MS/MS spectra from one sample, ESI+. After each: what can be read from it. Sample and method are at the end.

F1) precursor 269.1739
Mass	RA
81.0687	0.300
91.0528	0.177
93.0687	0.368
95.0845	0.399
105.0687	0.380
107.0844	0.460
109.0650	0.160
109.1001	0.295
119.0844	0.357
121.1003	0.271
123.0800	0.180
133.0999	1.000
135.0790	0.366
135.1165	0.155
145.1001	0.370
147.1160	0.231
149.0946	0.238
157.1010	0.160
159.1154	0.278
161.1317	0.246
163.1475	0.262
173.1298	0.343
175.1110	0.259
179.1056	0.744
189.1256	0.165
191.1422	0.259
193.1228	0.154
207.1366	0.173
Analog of artemisinin (CC1CCC2C(C)C(=O)OC3OC4(C)CCC1C32OO4); mass difference -13.9793, +H2 -O. 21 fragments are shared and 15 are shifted. Formula C15H24O4, [M+H]+. The link is tentative. Eluted at 2.5 min.
Annotated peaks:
91.0528 C7H7+ loss of C8H18O4
93.0687 C7H9+ loss of C8H16O4
95.0845 C7H11+ loss of C8H14O4
105.0687 C8H9+ loss of C7H16O4
107.0844 C8H11+ loss of C7H14O4
109.0650 C7H9O+ loss of C8H16O3
109.1001 C8H13+ loss of C7H12O4
119.0844 C9H11+ loss of C6H14O4
121.1003 C9H13+ loss of C6H12O4
123.0800 C8H11O+ loss of C7H14O3
133.0999 C10H13+ loss of C5H12O4
135.0790 C9H11O+ loss of C6H14O3
135.1165 C10H15+ loss of C5H10O4
145.1001 C11H13+ loss of C4H12O4
147.1160 C11H15+ loss of C4H10O4
149.0946 C10H13O+ loss of C5H12O3
159.1154 C12H15+ loss of C3H10O4
163.1475 C12H19+ loss of C3H6O4
173.1298 C13H17+ loss of C2H8O4
175.1110 C12H15O+ loss of C3H10O3
179.1056 C11H15O2+ loss of C4H10O2
191.1422 C13H19O+ loss of C2H6O3
193.1228 C12H17O2+ loss of C3H8O2

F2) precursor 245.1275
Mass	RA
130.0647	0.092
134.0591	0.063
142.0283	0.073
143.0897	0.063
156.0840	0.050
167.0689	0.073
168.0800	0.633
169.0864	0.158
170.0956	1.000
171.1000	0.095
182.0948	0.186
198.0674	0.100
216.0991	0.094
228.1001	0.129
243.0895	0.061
Composition C14H17N2O2+; not identified further. (p = 1.00). Eluted at 2.8 min.
Annotated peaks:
130.0647 C9H8N+ loss of C5H9NO2
134.0591 C8H8NO+ loss of C6H9NO
168.0800 C12H10N+ loss of C2H7NO2
170.0956 C12H12N+ loss of C2H5NO2
182.0948 C13H12N+ loss of CH5NO2
216.0991 C13H14NO2+ loss of CH3N
228.1001 C14H14NO2+ loss of NH3

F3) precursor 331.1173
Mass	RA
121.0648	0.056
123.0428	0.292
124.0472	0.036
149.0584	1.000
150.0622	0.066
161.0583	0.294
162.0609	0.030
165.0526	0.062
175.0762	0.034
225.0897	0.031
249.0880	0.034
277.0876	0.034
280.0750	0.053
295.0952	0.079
Likely formula C18H18O6 ([M+H]+, ion C18H19O6+). Class: Furanoid lignans. (p = 0.95). Eluted at 3.2 min.
Annotated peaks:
121.0648 C8H9O+
123.0428 C7H7O2+
149.0584 C9H9O2+ loss of C9H10O4
161.0583 C10H9O2+ loss of C8H10O4
165.0526 C9H9O3+ loss of C9H10O3
295.0952 C18H15O4+ loss of 2 H2O
Structure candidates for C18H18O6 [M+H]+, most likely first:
3,4-bis[(3,4-dihydroxyphenyl)methyl]oxolan-2-one, O=C1OCC(Cc2ccc(O)c(O)c2)C1Cc1ccc(O)c(O)c1, p=13%
O=C1OCC(Cc2cc(O)cc(O)c2)C1Cc1cc(O)cc(O)c1 (in silico), p=6%
none of these, p=81%

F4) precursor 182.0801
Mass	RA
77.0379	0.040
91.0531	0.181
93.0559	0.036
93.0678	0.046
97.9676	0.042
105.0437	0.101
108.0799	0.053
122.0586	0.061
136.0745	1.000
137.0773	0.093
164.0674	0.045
Composition C9H12NO3+; not identified further. (p = 1.00). Eluted at 3.4 min.
Annotated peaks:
77.0379 C6H5+ loss of C3H7NO3
91.0531 C7H7+ loss of C2H5NO3
93.0678 C7H9+ loss of C2H3NO3
108.0799 C7H10N+ loss of C2H2O3
122.0586 C7H8NO+ loss of C2H4O2
136.0745 C8H10NO+ loss of CH2O2

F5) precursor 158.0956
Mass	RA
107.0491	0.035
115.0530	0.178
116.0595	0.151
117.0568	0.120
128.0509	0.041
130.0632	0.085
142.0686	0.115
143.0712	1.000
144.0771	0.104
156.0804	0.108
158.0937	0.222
Composition C11H12N+; not identified further. May be an in-source fragment. (p = 1.00). Eluted at 1.6 min.
Annotated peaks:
115.0530 C9H7+ loss of C2H5N
130.0632 C9H8N+ loss of C2H4
158.0937 C11H12N+ precursor

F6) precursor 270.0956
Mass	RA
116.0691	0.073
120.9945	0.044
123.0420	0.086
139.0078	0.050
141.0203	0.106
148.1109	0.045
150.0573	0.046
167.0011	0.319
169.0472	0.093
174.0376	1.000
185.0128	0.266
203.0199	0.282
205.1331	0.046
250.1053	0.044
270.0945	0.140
Likely formula C11H13N5O2 ([M+Na]+, ion C11H13N5NaO2+). Class: Imidazopyrimidines. Another ion of the same compound would help confirm this. (p = 0.91). Eluted at 0.7 min.
Annotated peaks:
116.0691 C5H10NO2+ loss of C6H3N4Na
169.0472 C7H6N4Na+ loss of C4H7NO2
174.0376 C5H5N5NaO+ loss of C6H8O
270.0945 C11H13N5NaO2+ precursor

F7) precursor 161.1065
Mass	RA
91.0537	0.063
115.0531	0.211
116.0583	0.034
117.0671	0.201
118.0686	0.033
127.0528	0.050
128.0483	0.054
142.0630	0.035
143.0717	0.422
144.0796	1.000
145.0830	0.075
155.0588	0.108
Composition C10H13N2+; not identified further. Class: Indoles and derivatives. (p = 1.00). Eluted at 1.1 min.
Annotated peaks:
91.0537 C7H7+ loss of C3H6N2
115.0531 C9H7+ loss of CH6N2
144.0796 C10H10N+ loss of NH3

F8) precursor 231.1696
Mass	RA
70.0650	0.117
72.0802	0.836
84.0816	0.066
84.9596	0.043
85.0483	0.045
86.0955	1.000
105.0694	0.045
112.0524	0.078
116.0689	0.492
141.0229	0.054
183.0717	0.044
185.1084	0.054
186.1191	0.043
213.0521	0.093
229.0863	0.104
Likely formula C11H22N2O3 ([M+H]+, ion C11H23N2O3+). Class: Carboxylic acids and derivatives. (p = 0.95). Eluted at 0.8 min.
Annotated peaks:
70.0650 C4H8N+ loss of C7H15NO3
72.0802 C4H10N+ loss of C7H13NO3
84.0816 C5H10N+ loss of C6H13NO3
86.0955 C5H12N+ loss of C6H11NO3
105.0694 C8H9+ loss of C3H14N2O3
116.0689 C5H10NO2+ loss of C6H13NO

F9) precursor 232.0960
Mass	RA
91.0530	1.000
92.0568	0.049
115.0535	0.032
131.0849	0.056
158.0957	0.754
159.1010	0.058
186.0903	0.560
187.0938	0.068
Likely formula C13H13NO3 ([M+H]+, ion C13H14NO3+). (p = 0.86). Eluted at 3.4 min.
Annotated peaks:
91.0530 C7H7+ loss of C6H7NO3
131.0849 C10H11+ loss of C3H3NO3
158.0957 C11H12N+ loss of C2H2O3
186.0903 C12H12NO+ loss of CH2O2
Structure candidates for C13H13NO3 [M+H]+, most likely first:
O=C(O)C(Cc1ccccc1)N1CC=CC1=O (in silico), p=9%
O=C(O)C1CCC(=O)N1C=Cc1ccccc1 (in silico), p=4%
1-benzyl-3-oxa-8-azabicyclo[3.2.1]octane-2,4-dione, O=C1OC(=O)C2(Cc3ccccc3)CCC1N2, p=4%
none of these, p=83%

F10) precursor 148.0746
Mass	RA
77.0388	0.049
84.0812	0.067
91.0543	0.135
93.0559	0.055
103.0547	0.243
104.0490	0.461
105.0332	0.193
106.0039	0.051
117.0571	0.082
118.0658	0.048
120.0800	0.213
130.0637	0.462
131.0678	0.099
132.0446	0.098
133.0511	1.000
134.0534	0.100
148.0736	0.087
Formula C9H9NO, ion [M+H]+. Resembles 3-methyl-2-oxindole (CC1C(=O)Nc2ccccc21) but not peak for peak; possibly an isomer. The spectrum does not separate it from Cc1c(O)[nH]c2ccccc12. (Indoles and derivatives). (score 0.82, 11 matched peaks). Eluted at 3.3 min.
Annotated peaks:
77.0388 C6H5+ loss of C3H5NO
91.0543 C7H7+ loss of C2H3NO
103.0547 C8H7+ loss of CH3NO
104.0490 C7H6N+ loss of C2H4O
105.0332 C7H5O+ loss of C2H5N
118.0658 C8H8N+ loss of CH2O
120.0800 C8H10N+ loss of CO
130.0637 C9H8N+ loss of H2O
148.0736 C9H10NO+ precursor

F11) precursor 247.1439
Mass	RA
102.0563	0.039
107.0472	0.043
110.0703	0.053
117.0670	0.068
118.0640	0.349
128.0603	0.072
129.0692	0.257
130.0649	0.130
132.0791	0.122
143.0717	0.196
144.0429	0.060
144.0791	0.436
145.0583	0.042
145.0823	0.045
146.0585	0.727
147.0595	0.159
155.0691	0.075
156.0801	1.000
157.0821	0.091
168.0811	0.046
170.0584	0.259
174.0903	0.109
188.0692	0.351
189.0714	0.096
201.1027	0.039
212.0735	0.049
Composition C14H19N2O2+; not identified further. (p = 0.99). Eluted at 1.3 min.
Annotated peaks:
107.0472 C7H7O+ loss of C7H12N2O
118.0640 C8H8N+ loss of C6H11NO2
129.0692 C10H9+ loss of C4H10N2O2
130.0649 C9H8N+ loss of C5H11NO2
132.0791 C9H10N+ loss of C5H9NO2
144.0429 C9H6NO+ loss of C5H13NO
144.0791 C10H10N+ loss of C4H9NO2
146.0585 C9H8NO+ loss of C5H11NO
156.0801 C11H10N+ loss of C3H9NO2
168.0811 C12H10N+ loss of C2H9NO2
170.0584 C11H8NO+ loss of C3H11NO
174.0903 C11H12NO+ loss of C3H7NO
188.0692 C11H10NO2+ loss of C3H9N

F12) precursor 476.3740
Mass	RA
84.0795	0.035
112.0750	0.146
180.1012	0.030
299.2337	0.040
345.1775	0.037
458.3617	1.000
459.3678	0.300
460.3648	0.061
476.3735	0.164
Composition C29H50NO4+; not identified further. Class: Steroids and steroid derivatives. (p = 0.98). Eluted at 4.4 min.
Annotated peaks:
112.0750 C6H10NO+
299.2337 C21H31O+ loss of C8H19NO3
458.3617 C29H48NO3+ loss of H2O
476.3735 C29H50NO4+ precursor

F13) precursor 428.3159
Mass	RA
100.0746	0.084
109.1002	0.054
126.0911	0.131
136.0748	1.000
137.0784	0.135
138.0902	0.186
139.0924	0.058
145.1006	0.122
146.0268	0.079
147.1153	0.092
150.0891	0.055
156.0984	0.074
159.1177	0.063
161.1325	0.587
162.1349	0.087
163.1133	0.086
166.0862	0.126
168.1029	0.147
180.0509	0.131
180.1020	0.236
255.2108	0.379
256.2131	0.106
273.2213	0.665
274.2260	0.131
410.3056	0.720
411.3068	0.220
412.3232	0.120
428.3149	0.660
Composition C27H42NO3+; not identified further. Class: Steroids and steroid derivatives. (p = 1.00). Eluted at 4.5 min.
Annotated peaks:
100.0746 C5H10NO+
109.1002 C8H13+
126.0911 C7H12NO+
136.0748 C8H10NO+
138.0902 C8H12NO+
145.1006 C11H13+
147.1153 C11H15+
150.0891 C9H12NO+
161.1325 C12H17+
166.0862 C9H12NO2+
180.1020 C10H14NO2+
255.2108 C19H27+ loss of C8H15NO3
273.2213 C19H29O+ loss of C8H13NO2
410.3056 C27H40NO2+ loss of H2O
428.3149 C27H42NO3+ precursor

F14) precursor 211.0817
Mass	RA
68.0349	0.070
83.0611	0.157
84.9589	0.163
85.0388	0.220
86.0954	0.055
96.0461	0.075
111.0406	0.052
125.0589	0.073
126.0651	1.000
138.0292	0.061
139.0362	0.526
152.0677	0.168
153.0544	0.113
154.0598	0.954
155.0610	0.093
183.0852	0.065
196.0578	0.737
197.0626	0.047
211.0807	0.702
[M+H]+ of 1,3,7-trimethyluric acid (C8H10N4O3); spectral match. Cn1c(=O)c2c(nc(O)n2C)n(C)c1=O. Belongs to Organoheterocyclic compounds > Imidazopyrimidines. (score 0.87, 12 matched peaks). Eluted at 1.2 min.
Annotated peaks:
83.0611 C4H7N2+ loss of C4H4N2O3
85.0388 C3H5N2O+ loss of C5H6N2O2
126.0651 C5H8N3O+ loss of C3H3NO2
138.0292 C5H4N3O2+ loss of C3H7NO
154.0598 C6H8N3O2+ loss of C2H3NO
183.0852 C7H11N4O2+ loss of CO
211.0807 C8H11N4O3+ precursor

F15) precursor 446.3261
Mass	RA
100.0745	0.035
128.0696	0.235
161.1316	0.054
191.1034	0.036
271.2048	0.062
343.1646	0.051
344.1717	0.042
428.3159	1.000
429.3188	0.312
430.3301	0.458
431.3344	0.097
Composition C27H44NO4+; not identified further. Class: Steroids and steroid derivatives. (p = 0.99). Eluted at 4.3 min.
Annotated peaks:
128.0696 C6H10NO2+
161.1316 C12H17+
271.2048 C19H27O+ loss of C8H17NO3
428.3159 C27H42NO3+ loss of H2O

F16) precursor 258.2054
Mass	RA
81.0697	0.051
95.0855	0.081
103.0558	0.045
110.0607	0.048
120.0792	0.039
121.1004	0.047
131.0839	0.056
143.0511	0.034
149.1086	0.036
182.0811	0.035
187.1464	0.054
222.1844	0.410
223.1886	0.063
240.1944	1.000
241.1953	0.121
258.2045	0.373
Likely formula C14H27NO3 ([M+H]+, ion C14H28NO3+). (p = 0.92). Eluted at 2.9 min.
Annotated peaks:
81.0697 C6H9+ loss of C8H19NO3
95.0855 C7H11+ loss of C7H17NO3
110.0607 C6H8NO+ loss of C8H20O2
121.1004 C9H13+ loss of C5H15NO3
131.0839 C10H11+ loss of C4H17NO3
187.1464 C14H19+ loss of H9NO3
222.1844 C14H24NO+ loss of 2 H2O
240.1944 C14H26NO2+ loss of H2O
258.2045 C14H28NO3+ precursor
Structure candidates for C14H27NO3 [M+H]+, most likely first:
CC1NC(CCCCCCCC(=O)O)CCC1O, p=21%
none of these, p=79%

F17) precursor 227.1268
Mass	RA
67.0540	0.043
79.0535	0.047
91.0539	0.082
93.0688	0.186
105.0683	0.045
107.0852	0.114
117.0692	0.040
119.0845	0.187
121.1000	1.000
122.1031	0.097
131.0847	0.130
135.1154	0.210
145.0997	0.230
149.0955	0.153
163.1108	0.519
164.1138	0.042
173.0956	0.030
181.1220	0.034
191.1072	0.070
Likely formula C12H18O4 ([M+H]+, ion C12H19O4+). (p = 0.94). Eluted at 3.0 min.
Annotated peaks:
67.0540 C5H7+ loss of C7H12O4
79.0535 C6H7+ loss of C6H12O4
91.0539 C7H7+ loss of C5H12O4
93.0688 C7H9+ loss of C5H10O4
105.0683 C8H9+ loss of C4H10O4
107.0852 C8H11+ loss of C4H8O4
117.0692 C9H9+ loss of C3H10O4
119.0845 C9H11+ loss of C3H8O4
121.1000 C9H13+ loss of C3H6O4
131.0847 C10H11+ loss of C2H8O4
135.1154 C10H15+ loss of C2H4O4
145.0997 C11H13+ loss of CH6O4
149.0955 C10H13O+ loss of C2H6O3
163.1108 C11H15O+ loss of CH2O2 + H2O
191.1072 C12H15O2+ loss of 2 H2O
Structure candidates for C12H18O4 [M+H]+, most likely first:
12-hydroxyjasmonic acid, O=C(O)CC1CCC(=O)C1CC=CCCO, p=16%
5-[4-(5-oxooxolan-2-yl)butyl]oxolan-2-one, O=C1CCC(CCCCC2CCC(=O)O2)O1, p=10%
3-(2-oxo-1-oxaspiro[4.5]decan-4-yl)propanoic acid, O=C(O)CCC1CC(=O)OC12CCCCC2, p=3%
none of these, p=71%

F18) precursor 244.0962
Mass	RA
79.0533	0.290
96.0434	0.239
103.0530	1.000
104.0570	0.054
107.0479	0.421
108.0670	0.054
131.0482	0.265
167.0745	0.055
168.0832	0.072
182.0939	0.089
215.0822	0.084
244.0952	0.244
Composition C14H14NO3+; not identified further. (p = 0.94). Eluted at 2.3 min.
Annotated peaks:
79.0533 C6H7+ loss of C8H7NO3
96.0434 C5H6NO+ loss of C9H8O2
103.0530 C8H7+ loss of C6H7NO3
107.0479 C7H7O+ loss of C7H7NO2
131.0482 C9H7O+ loss of C5H7NO2
182.0939 C13H12N+ loss of CH2O3
244.0952 C14H14NO3+ precursor
Structure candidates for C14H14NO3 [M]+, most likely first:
2-(3-hydroxypyridin-1-ium-1-yl)-3-phenylpropanoate, O=C(O)C(Cc1ccccc1)[n+]1cccc(O)c1, p=30%
none of these, p=70%

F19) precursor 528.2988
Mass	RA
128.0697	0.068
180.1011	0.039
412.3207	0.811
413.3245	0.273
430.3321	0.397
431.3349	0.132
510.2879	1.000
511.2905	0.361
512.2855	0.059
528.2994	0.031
Likely formula C27H45NO7S ([M+H]+, ion C27H46NO7S+). Class: Steroids and steroid derivatives. (p = 0.96). Eluted at 3.6 min.
Annotated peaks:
128.0697 C6H10NO2+
412.3207 C24H46NO2S+ loss of C3O5
430.3321 C27H44NO3+ loss of H2O4S
510.2879 C27H44NO6S+ loss of H2O
528.2994 C27H46NO7S+ precursor

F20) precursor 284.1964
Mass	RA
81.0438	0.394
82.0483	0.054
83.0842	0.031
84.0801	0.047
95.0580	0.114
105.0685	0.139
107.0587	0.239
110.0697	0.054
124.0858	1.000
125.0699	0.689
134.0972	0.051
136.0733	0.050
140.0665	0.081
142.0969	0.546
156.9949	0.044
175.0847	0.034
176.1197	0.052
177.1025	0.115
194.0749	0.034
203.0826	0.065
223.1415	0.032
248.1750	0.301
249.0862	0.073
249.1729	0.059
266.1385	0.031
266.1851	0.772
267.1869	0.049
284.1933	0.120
Likely formula C14H25N3O3 ([M+H]+, ion C14H26N3O3+). (p = 0.96). Eluted at 0.8 min.
Annotated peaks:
81.0438 C4H5N2+
84.0801 C5H10N+
105.0685 C8H9+ loss of C6H17N3O3
107.0587 C6H7N2+ loss of C8H19NO3
110.0697 C5H8N3+ loss of C9H18O3
124.0858 C6H10N3+ loss of C8H16O3
125.0699 C6H9N2O+ loss of C8H17NO2
136.0733 C8H10NO+ loss of C6H16N2O2
142.0969 C6H12N3O+ loss of C8H14O2
248.1750 C14H22N3O+ loss of 2 H2O
266.1851 C14H24N3O2+ loss of H2O
284.1933 C14H26N3O3+ precursor
Structure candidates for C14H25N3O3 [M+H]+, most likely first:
CCCCCC(O)CC(=O)NC(CO)Cc1cnc[nH]1 (in silico), p=7%
CCC(O)CCCCC(=O)NC(CO)Cc1cnc[nH]1 (in silico), p=3%
O=C(CCCCCCCO)NC(CO)Cc1cnc[nH]1 (in silico), p=3%
none of these, p=87%

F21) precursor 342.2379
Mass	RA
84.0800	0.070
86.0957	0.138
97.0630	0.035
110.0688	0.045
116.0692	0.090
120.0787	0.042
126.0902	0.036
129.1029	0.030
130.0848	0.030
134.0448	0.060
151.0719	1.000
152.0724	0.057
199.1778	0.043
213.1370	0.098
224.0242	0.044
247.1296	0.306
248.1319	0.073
Likely formula C17H31N3O4 ([M+H]+, ion C17H32N3O4+). (p = 0.93). Eluted at 2.7 min.
Annotated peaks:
84.0800 C5H10N+
86.0957 C5H12N+
116.0692 C5H10NO2+
120.0787 C8H10N+
134.0448 C4H8NO4+
151.0719 C4H11N2O4+ loss of C13H21N
199.1778 C11H23N2O+ loss of C6H9NO3
213.1370 C14H17N2+ loss of C3H15NO4

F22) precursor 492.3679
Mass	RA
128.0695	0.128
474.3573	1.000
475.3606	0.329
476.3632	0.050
Likely formula C29H49NO5 ([M+H]+, ion C29H50NO5+). Class: Steroids and steroid derivatives. (p = 0.91). Eluted at 4.0 min.
Annotated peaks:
128.0695 C6H10NO2+
474.3573 C29H48NO4+ loss of H2O

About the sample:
Species: Homo sapiens
Mass spectrometer: maXis
Preparation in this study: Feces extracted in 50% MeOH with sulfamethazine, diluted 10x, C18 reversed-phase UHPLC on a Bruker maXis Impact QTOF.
Material: feces
Method: C18 RP-UHPLC, Bruker maXis Impact
Treatment: no buffer
Extract: 50% methanol
Clinical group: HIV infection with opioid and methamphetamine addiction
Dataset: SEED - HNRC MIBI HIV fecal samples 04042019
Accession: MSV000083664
